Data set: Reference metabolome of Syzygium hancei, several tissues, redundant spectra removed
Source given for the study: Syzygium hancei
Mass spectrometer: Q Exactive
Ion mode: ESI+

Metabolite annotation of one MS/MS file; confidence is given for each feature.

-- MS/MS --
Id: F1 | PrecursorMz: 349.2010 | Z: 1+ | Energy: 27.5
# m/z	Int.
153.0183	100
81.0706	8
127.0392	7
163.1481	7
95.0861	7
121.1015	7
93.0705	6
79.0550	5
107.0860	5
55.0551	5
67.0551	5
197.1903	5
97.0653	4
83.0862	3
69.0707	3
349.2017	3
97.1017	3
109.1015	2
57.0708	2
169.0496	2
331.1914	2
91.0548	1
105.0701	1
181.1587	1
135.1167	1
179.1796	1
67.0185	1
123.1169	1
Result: The ion is C20H29O5+. Confidence 1.00.

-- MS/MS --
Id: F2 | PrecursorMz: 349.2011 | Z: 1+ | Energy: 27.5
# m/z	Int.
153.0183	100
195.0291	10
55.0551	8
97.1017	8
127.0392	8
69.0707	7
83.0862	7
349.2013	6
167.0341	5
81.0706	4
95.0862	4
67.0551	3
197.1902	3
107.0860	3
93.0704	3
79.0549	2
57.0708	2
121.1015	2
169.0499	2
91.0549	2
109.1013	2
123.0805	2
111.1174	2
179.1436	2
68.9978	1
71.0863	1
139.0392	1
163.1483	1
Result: The ion is C20H29O5+. Confidence 1.00.

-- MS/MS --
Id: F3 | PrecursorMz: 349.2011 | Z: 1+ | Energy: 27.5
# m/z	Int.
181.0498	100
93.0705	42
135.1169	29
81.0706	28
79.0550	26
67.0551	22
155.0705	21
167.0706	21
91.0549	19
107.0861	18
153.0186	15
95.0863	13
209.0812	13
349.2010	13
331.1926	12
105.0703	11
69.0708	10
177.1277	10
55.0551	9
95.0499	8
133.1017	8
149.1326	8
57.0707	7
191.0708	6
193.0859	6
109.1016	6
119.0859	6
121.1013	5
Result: The ion is C20H29O5+. Confidence 1.00.

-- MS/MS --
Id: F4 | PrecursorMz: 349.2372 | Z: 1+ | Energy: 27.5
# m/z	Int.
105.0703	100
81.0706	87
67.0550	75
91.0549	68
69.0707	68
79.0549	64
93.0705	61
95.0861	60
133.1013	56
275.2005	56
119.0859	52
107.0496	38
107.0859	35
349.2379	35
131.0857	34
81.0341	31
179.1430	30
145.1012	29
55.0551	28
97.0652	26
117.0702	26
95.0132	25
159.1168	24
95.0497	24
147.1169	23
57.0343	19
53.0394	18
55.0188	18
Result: The ion is C21H33O4+. Confidence 1.00.
Candidates for C21H34O5 [M+H-H2O]+, with the chance of each: CCC=CCC1C(=O)C=CC1CCCCCCCC(=O)OCC(O)CO: 0.38 | none of these: 0.62

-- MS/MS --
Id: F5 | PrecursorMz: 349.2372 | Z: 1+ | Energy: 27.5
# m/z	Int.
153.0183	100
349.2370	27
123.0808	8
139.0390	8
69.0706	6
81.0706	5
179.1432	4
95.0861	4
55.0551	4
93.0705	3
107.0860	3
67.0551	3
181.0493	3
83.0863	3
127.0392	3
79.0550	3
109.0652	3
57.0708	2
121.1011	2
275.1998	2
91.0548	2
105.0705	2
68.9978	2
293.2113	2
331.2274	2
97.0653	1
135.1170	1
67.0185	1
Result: The ion is C21H33O4+. Confidence 0.99.
Candidates for C21H32O4 [M+H]+, with the chance of each: 1-(2,4,6-trihydroxyphenyl)pentadec-9-en-1-one, CCCCCC=CCCCCCCCC(=O)c1c(O)cc(O)cc1O: 0.40 | none of these: 0.60

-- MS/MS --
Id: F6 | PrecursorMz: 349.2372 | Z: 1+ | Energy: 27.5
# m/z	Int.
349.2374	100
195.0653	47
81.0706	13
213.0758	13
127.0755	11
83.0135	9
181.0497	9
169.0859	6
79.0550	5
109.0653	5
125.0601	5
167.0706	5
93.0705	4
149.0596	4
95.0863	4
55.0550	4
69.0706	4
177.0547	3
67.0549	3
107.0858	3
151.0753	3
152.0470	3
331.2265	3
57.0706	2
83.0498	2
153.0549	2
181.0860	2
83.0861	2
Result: The ion is C21H33O4+. Confidence 0.99.

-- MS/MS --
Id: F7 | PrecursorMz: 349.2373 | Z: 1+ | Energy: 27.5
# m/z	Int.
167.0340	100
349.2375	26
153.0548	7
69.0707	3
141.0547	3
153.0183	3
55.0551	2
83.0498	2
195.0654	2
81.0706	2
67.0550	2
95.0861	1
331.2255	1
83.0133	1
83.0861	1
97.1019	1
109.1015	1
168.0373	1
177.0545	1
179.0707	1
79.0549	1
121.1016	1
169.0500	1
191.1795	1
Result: The ion is C21H33O4+. Confidence 1.00.

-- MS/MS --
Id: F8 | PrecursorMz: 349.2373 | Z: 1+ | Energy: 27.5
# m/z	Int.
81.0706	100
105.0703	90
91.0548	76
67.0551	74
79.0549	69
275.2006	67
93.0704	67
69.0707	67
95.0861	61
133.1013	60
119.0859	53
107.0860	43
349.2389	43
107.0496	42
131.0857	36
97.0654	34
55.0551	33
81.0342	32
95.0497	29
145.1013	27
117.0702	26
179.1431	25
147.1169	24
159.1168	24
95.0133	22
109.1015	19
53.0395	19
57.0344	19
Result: The ion is C21H33O4+. Confidence 1.00.
Candidates for C21H34O5 [M+H-H2O]+, with the chance of each: CCC=CCC1C(=O)C=CC1CCCCCCCC(=O)OCC(O)CO: 0.38 | none of these: 0.62

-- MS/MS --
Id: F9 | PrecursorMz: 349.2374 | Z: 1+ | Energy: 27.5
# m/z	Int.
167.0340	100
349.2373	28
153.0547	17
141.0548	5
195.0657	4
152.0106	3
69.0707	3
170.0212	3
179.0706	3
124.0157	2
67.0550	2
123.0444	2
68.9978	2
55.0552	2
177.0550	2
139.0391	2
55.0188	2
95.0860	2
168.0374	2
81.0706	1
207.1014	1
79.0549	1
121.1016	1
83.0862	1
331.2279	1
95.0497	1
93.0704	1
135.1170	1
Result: The ion is C21H33O4+. Confidence 1.00.

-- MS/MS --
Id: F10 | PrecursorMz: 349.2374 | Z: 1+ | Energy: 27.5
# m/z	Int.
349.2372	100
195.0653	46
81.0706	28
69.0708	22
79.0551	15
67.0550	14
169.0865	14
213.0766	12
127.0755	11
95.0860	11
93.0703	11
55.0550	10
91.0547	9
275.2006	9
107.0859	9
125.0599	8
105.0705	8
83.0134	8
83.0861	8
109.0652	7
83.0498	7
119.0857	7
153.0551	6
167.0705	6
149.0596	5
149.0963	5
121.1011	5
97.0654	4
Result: The ion is C21H33O4+. Confidence 0.99.

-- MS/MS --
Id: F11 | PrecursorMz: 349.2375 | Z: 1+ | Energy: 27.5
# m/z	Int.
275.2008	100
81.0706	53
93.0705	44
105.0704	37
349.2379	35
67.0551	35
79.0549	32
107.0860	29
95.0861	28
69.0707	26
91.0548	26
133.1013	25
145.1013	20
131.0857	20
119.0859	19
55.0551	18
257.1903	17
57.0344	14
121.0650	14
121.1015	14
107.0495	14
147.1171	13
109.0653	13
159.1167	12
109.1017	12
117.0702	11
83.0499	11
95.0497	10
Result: The ion is C21H33O4+. Confidence 1.00.
Candidates for C21H34O5 [M+H-H2O]+, with the chance of each: CCC=CCC1C(=O)C=CC1CCCCCCCC(=O)OCC(O)CO: 0.38 | none of these: 0.62

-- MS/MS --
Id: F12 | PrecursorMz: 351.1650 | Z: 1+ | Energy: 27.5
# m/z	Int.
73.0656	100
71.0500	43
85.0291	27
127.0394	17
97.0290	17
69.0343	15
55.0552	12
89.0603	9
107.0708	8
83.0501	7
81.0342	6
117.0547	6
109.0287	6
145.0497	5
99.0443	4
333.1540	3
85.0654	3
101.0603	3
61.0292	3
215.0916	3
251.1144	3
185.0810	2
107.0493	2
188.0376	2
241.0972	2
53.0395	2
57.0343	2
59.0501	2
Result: The ion is C15H27O9+. Confidence 0.99.
